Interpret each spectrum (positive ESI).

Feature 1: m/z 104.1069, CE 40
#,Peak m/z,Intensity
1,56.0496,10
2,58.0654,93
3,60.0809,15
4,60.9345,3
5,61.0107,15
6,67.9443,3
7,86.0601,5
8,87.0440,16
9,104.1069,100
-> Composition C5H14NO+; not identified further. Class: Organonitrogen compounds. Observed at 5.5 min.
Peak assignments: 56.0496 C3H6N+ loss of C2H8O; 58.0654 C3H8N+ loss of C2H6O; 60.0809 C3H10N+ loss of C2H4O; 104.1069 precursor

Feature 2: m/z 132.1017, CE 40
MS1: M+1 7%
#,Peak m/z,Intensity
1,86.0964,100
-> Composition C6H14NO2+; not identified further. Class: Carboxylic acids and derivatives. Observed at 5.5 min.
Peak assignments: 86.0964 C5H12N+ loss of CH2O2
Candidates for C6H13NO2 [M+H]+, with the chance of each: Leucine, CC(C)CC(N)C(=O)O, p=0.14; Isoleucine, CCC(C)C(N)C(=O)O, p=0.05; none of these, p=0.81

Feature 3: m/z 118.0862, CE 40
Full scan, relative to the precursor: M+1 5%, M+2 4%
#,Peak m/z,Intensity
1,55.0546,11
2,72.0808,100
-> Composition C5H12NO2+; not identified further. Class: Carboxylic acids and derivatives. Observed at 5.5 min.
Peak assignments: 55.0546 C4H7+ loss of CH5NO2; 72.0808 C4H10N+ loss of CH2O2

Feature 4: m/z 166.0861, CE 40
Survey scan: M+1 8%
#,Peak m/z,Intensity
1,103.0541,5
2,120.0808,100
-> Best structure, with high confidence: Phenylalanine, NC(Cc1ccccc1)C(=O)O (C9H11NO2, [M+H]+). Observed at 5.6 min.
Peak assignments: 103.0541 C8H7+ loss of CH5NO2; 120.0808 C8H10N+ phenylalanine immonium
Candidates for C9H11NO2 [M+H]+, with the chance of each: Phenylalanine, NC(Cc1ccccc1)C(=O)O, p=0.94; none of these, p=0.06

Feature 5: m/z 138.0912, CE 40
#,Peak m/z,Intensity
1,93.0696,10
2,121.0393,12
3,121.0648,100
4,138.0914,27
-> Composition C8H12NO+; not identified further. Observed at 5.6 min.
Peak assignments: 93.0696 C7H9+ loss of CH3NO; 121.0648 C8H9O+ loss of NH3; 138.0914 precursor

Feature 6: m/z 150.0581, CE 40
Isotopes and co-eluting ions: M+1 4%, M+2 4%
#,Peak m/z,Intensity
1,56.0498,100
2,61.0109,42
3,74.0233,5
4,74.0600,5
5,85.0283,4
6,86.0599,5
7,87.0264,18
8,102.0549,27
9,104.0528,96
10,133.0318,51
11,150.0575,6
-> Level 2: Methionine | C5H11NO2S | [M+H]+ | CSCCC(N)C(=O)O. Observed at 5.6 min.
Peak assignments: 56.0498 C3H6N+ loss of C2H6O2S; 61.0109 C2H5S+ loss of C3H7NO2; 74.0233 C2H4NO2+ loss of C3H8S; 74.0600 C3H8NO+ loss of C2H4OS; 85.0283 C4H5O2+ loss of CH7NS; 87.0264 C4H7S+ loss of CH5NO2; 102.0549 C4H8NO2+ loss of CH4S; 104.0528 C4H10NS+ loss of CH2O2; 133.0318 C5H9O2S+ loss of NH3; 150.0575 precursor

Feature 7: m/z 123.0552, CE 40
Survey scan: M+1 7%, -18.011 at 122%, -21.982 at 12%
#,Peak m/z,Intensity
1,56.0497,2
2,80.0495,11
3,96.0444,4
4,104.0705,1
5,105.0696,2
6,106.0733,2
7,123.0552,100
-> Best structure, with high confidence: Nicotinamide, NC(=O)c1cccnc1 (C6H6N2O, [M+H]+). Observed at 5.6 min.
Peak assignments: 56.0497 C3H6N+ loss of C3HNO; 80.0495 C5H6N+ loss of HNCO; 96.0444 C5H6NO+ loss of HCN; 123.0552 precursor
Candidates for C6H6N2O [M+H]+, with the chance of each: Nicotinamide, NC(=O)c1cccnc1, p=0.93; none of these, p=0.07

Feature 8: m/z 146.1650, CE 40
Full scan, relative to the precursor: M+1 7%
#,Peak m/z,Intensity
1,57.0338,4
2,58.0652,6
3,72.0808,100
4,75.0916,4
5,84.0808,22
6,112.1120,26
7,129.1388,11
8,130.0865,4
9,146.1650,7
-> spermidine, C7H19N3, [M+H]+, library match (level 2). SMILES C(CCN)CNCCCN. Observed at 5.7 min.
Peak assignments: 58.0652 C3H8N+ loss of C4H12N2; 72.0808 C4H10N+ from *CCCCN; 75.0916 C3H11N2+ loss of C4H9N; 129.1388 C7H17N2+ loss of NH3; 146.1650 precursor

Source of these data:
Species: Mus musculus
Acquired on: Thermo Q Exactive Orbitrap
Extract: 80% methanol
Material: T cells
Sample: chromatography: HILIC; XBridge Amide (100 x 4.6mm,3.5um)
